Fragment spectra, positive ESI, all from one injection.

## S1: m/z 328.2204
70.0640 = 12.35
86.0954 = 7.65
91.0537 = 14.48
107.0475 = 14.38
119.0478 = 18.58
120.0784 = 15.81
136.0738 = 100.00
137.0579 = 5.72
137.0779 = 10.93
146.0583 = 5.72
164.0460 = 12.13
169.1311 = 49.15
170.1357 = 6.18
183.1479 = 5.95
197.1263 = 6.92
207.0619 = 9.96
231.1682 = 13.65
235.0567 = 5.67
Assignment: Ion C16H30N3O4+, likely [M+H]+ of C16H29N3O4; structure open. (p = 0.94). Elutes at 2.8 min.

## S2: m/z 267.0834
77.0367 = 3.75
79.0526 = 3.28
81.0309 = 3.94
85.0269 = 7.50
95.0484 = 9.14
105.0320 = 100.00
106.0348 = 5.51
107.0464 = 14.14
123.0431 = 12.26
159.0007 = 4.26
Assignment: The ion is C13H15O6+. Class: Benzene and substituted derivatives. (p = 1.00). Elutes at 2.9 min.
Possible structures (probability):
  vacciniin, O=C(OCC1OC(O)C(O)C(O)C1O)c1ccccc1 as [M+H-H2O]+: 42%
  O=C(OC1C(CO)OC(O)C(O)C1O)c1ccccc1 as [M+H-H2O]+: 4%
  O=C(OC1C(O)C2COC(O2)C1O)c1ccccc1 as [M+H]+: 3%
  O=C(OC1C2OCC(O2)C(O)C1O)c1ccccc1 as [M+H]+: 3%
  O=C(OC1C2COC(O2)C(O)C1O)c1ccccc1 as [M+H]+: 3%
  something else: 45%

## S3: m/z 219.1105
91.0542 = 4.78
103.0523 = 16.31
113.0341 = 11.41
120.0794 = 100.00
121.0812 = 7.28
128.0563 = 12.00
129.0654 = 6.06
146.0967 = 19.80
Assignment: Ion C12H15N2O2+, likely [M+H]+ of C12H14N2O2; structure open. Class: Carboxylic acids and derivatives. (p = 1.00). Elutes at 2.9 min.
Possible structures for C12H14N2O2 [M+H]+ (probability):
  Cyclo(L-Phe-Ala), CC1NC(=O)C(Cc2ccccc2)NC1=O: 45%
  something else: 55%

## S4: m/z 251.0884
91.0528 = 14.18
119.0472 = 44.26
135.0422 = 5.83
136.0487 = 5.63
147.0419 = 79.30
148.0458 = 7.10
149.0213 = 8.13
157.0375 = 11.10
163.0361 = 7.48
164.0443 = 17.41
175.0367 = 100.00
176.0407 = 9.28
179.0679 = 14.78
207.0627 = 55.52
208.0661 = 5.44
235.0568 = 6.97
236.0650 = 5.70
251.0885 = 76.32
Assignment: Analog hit: Sinapic acid | COc1cc(C=CC(=O)O)cc(OC)c1O | [M+H]+ | delta +26.0157 | +C2H2. (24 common, 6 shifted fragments) So [M+H]+ of C13H14O5. Probably C2H2 more (two carbons and a double bond); the site is not known. The scaffold is a hypothesis. Elutes at 2.9 min.

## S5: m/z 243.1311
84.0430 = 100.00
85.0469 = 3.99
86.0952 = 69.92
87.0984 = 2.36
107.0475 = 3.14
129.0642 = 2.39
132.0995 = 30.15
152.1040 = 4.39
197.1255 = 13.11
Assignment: The ion is C11H19N2O4+. Class: Carboxylic acids and derivatives. (p = 0.92). Elutes at 2.9 min.

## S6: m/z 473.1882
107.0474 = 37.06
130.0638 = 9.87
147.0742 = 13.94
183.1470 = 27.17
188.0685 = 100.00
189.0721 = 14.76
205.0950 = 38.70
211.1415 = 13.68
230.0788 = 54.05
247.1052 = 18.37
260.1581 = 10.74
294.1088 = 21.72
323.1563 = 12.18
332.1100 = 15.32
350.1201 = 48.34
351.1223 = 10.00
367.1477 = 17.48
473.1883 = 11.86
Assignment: Ion C24H29N2O8+, likely [M+H]+ of C24H28N2O8; structure open. (p = 0.91). Elutes at 3.1 min.

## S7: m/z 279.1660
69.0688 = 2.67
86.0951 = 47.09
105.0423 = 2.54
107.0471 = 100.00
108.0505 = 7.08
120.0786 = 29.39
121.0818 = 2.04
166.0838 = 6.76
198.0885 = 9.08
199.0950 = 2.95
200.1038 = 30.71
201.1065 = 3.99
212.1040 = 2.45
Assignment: No annotation. Elutes at 3.2 min.

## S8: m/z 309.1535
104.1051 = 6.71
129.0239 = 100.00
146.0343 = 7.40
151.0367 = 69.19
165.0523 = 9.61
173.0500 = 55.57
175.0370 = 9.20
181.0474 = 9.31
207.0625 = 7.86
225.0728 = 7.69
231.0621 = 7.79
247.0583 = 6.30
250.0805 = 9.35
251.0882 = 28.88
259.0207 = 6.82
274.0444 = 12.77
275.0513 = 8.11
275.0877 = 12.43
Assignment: Not annotated. Elutes at 3.3 min.

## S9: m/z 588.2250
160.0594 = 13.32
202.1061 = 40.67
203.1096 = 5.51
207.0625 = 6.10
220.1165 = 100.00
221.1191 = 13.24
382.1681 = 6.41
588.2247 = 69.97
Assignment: Not annotated. Elutes at 3.3 min.

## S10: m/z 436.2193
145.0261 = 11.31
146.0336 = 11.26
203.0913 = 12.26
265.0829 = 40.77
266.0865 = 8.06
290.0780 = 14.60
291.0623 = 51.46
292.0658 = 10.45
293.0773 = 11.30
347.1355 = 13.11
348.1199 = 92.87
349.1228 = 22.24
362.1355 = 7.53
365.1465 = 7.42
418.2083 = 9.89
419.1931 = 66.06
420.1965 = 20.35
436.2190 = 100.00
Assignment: Ion C25H30N3O4+, likely [M+H]+ of C25H29N3O4; structure open. (p = 0.98). Elutes at 3.5 min.
Possible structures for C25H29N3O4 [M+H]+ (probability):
  Cadabicine, O=C1C=Cc2ccc(O)c(c2)Oc2ccc(cc2)C=CC(=O)NCCCNCCCCN1: 28%
  O=C1C=Cc2ccc(cc2)Oc2cc(ccc2O)C=CC(=O)NCCCNCCCCN1 (in silico): 8%
  something else: 64%

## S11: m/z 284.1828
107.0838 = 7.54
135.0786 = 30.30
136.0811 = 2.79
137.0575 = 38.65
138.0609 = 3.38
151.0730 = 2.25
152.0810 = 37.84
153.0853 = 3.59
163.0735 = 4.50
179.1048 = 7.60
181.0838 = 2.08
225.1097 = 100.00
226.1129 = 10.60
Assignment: The ion is C15H26NO4+. (p = 1.00). Elutes at 3.5 min.

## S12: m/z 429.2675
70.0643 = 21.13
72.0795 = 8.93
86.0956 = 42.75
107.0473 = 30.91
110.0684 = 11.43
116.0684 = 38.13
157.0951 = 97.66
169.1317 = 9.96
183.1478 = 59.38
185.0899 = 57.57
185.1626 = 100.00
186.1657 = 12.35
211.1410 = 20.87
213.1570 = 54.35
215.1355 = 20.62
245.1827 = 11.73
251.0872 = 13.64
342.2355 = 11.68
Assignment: Ion C20H37N4O6+, likely [M+H]+ of C20H36N4O6; structure open. (p = 0.96). Elutes at 3.6 min.

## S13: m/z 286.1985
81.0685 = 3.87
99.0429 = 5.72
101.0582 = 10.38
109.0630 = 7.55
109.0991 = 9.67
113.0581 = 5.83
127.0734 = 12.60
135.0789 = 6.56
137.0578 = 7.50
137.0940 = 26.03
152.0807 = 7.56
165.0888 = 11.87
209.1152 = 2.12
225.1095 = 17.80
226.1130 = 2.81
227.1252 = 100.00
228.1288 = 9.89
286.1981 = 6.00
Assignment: The ion is C15H28NO4+. (p = 0.99). Elutes at 3.6 min.

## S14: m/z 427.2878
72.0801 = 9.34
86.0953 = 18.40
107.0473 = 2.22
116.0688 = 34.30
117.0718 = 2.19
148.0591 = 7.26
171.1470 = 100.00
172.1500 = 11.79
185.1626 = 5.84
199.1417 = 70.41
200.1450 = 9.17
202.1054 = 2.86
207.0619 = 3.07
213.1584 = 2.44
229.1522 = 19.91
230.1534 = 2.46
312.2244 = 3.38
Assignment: Ion C21H39N4O5+, likely [M+H]+ of C21H38N4O5; structure open. (p = 0.99). Elutes at 3.6 min.
Possible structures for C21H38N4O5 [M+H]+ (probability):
  CC(C)CC(NC(=O)C(NC(=O)C(N)C(C)C)C(C)C)C(=O)N1CCCC1C(=O)O (in silico): 9%
  CCC(C)C(NC(=O)C(NC(=O)C(N)C(C)C)C(C)C)C(=O)N1CCCC1C(=O)O (in silico): 5%
  something else: 86%

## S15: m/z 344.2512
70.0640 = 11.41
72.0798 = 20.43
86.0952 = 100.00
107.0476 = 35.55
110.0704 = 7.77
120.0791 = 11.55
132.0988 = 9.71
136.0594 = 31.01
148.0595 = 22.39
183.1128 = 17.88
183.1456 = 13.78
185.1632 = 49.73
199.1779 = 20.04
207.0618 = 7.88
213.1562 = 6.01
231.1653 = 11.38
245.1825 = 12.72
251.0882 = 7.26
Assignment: Ion C17H34N3O4+, likely [M+H]+ of C17H33N3O4; structure open. (p = 0.92). Elutes at 3.7 min.

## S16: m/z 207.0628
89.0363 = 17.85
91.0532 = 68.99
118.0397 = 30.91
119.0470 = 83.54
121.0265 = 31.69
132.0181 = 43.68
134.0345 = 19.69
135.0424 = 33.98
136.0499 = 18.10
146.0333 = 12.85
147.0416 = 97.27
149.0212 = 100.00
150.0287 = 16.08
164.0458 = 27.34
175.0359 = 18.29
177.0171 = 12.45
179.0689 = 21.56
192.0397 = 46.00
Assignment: The ion is C11H11O4+. (p = 1.00). Elutes at 3.7 min.

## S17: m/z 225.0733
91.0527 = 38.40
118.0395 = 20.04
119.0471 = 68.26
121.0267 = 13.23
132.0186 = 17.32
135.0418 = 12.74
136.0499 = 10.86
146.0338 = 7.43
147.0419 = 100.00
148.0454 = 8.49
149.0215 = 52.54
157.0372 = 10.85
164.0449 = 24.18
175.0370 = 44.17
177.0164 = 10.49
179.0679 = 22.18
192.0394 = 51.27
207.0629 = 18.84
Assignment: The ion is C11H13O5+. Class: Cinnamic acids and derivatives. (p = 1.00). Elutes at 3.7 min.

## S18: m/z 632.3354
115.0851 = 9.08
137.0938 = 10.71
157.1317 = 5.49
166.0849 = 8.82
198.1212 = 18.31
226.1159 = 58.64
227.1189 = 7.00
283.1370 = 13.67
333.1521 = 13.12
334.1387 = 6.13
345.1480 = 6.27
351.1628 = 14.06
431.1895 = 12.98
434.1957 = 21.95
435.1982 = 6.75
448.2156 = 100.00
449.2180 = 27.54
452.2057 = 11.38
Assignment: Ion C30H46N7O8+, likely [M+H]+ of C30H45N7O8; structure open. Class: Polypeptides. (p = 0.98). Elutes at 3.7 min.
Possible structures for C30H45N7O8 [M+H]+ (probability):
  CCC(C)C(NC(=O)C(C)N)C(=O)N1CCCC1C(=O)NC(CCC(N)=O)C(=O)NCC(=O)NC(Cc1ccccc1)C(=O)O (in silico): 13%
  something else: 87%

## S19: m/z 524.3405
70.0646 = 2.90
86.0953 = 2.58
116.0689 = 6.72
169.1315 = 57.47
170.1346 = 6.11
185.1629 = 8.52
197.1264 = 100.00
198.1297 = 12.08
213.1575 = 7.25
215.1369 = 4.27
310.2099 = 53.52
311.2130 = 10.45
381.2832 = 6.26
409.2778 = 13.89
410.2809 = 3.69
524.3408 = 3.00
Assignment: Ion C26H46N5O6+, likely [M+H]+ of C26H45N5O6; structure open. Class: Polypeptides. (p = 0.97). Elutes at 3.8 min.
Possible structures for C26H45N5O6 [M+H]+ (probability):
  CC(C)CC(NC(=O)C(N)C(C)C)C(=O)N1CCCC1C(=O)NC(C(=O)N1CCCC1C(=O)O)C(C)C: 45%
  CCC(C)C(NC(=O)C(N)C(C)C)C(=O)N1CCCC1C(=O)NC(C(=O)N1CCCC1C(=O)O)C(C)C (in silico): 5%
  something else: 50%

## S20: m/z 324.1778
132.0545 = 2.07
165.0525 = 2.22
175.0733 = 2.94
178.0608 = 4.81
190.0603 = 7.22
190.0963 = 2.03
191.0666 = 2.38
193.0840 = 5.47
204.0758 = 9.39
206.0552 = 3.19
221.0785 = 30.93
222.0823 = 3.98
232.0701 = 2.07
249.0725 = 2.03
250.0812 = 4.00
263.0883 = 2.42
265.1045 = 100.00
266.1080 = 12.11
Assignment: Ion C17H26NO5+, likely [M]+ of C17H26NO5; structure open. Class: Cinnamic acids and derivatives. (p = 0.95). Elutes at 3.8 min.
Possible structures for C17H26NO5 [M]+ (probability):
  COc1cc(C=CC(=O)OCC[N+](C)(C)C)cc(OC)c1OC (in silico): 18%
  something else: 82%

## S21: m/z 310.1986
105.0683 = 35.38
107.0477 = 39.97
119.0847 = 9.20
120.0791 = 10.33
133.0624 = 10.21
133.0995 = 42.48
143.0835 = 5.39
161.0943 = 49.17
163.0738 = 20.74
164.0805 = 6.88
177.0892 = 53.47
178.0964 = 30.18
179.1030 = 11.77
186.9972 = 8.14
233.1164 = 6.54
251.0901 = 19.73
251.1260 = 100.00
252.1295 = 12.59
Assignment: The ion is C17H28NO4+. (p = 0.95). Elutes at 4.0 min.

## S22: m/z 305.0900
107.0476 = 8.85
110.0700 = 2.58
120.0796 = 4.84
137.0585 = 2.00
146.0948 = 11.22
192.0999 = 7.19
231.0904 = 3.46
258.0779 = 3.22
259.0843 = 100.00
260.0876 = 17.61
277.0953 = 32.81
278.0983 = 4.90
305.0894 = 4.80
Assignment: Ion C18H13N2O3+, likely [M+H]+ of C18H12N2O3; structure open. (p = 0.96). Elutes at 4.1 min.
Possible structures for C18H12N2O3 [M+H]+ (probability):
  O=C(O)c1cc2c([nH]c3ccccc32)c(-c2ccc(O)cc2)n1: 47%
  O=C(O)c1cc2c([nH]c3ccccc32)c(-c2cccc(O)c2)n1: 13%
  6-phenoxy-9H-pyrido[3,4-b]indole-3-carboxylic acid, O=C(O)c1cc2c(cn1)[nH]c1ccc(Oc3ccccc3)cc12: 5%
  something else: 35%

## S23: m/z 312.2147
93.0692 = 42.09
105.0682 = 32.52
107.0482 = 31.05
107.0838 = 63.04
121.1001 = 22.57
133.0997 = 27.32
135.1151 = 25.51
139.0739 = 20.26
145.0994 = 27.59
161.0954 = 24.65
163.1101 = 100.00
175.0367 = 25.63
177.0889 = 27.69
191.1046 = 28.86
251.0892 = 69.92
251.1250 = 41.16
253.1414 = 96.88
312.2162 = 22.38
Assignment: The ion is C17H30NO4+. (p = 0.96). Elutes at 4.1 min.

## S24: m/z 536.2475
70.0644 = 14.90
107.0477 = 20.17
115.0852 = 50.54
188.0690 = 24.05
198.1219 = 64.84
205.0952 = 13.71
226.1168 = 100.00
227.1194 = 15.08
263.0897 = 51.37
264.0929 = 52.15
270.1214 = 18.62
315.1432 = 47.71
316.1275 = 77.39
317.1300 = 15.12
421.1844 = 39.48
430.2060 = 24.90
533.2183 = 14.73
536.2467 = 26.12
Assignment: Ion C28H34N5O6+, likely [M+H]+ of C28H33N5O6; structure open. Class: Carboxylic acids and derivatives. (p = 0.98). Elutes at 4.2 min.
Possible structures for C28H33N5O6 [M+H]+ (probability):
  NC(=O)CCC(NC(=O)C1CCCN1)C(=O)NC(Cc1c[nH]c2ccccc12)C(=O)OCc1ccc(O)cc1 (in silico): 12%
  something else: 88%

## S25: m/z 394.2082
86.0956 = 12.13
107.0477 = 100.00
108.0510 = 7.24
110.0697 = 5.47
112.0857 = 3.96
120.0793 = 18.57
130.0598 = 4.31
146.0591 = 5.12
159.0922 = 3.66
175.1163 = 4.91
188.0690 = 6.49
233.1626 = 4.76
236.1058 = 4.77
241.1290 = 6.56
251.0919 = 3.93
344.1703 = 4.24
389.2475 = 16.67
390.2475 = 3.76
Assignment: No annotation. Elutes at 4.2 min.

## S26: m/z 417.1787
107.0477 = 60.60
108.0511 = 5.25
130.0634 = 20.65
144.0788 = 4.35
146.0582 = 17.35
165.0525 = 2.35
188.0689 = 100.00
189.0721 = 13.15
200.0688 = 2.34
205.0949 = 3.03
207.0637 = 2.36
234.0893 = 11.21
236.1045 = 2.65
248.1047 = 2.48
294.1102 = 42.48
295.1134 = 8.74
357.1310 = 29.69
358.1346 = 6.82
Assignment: Ion C25H25N2O4+, likely [M+H]+ of C25H24N2O4; structure open. (p = 0.99). Elutes at 4.2 min.

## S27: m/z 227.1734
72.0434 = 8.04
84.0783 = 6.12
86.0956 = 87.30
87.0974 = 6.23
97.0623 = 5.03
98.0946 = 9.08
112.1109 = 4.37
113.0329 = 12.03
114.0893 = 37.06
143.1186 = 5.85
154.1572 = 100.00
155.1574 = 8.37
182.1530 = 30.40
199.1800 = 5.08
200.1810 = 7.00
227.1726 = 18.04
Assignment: The ion is C12H23N2O2+. Class: Carboxylic acids and derivatives. (p = 1.00). Elutes at 4.3 min.

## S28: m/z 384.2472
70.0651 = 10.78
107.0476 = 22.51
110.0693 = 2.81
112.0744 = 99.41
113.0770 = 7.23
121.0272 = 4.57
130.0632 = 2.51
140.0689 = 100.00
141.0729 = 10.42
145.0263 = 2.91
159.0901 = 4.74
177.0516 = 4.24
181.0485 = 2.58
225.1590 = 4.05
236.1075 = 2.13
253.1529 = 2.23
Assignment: Ion C19H34N3O5+, likely [M+H]+ of C19H33N3O5; structure open. (p = 0.92). Elutes at 4.4 min.

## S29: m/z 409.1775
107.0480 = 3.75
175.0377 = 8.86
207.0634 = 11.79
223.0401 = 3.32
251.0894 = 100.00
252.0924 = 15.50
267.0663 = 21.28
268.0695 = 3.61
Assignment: Not annotated. Elutes at 4.4 min.

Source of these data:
Source given for the study: food metagenome
MS platform: maXis
Method: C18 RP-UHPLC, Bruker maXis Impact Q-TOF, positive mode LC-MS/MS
Material: food and beverage
Extract: ethanol
Study: Global Foodomics dataset 3500
Keywords: food
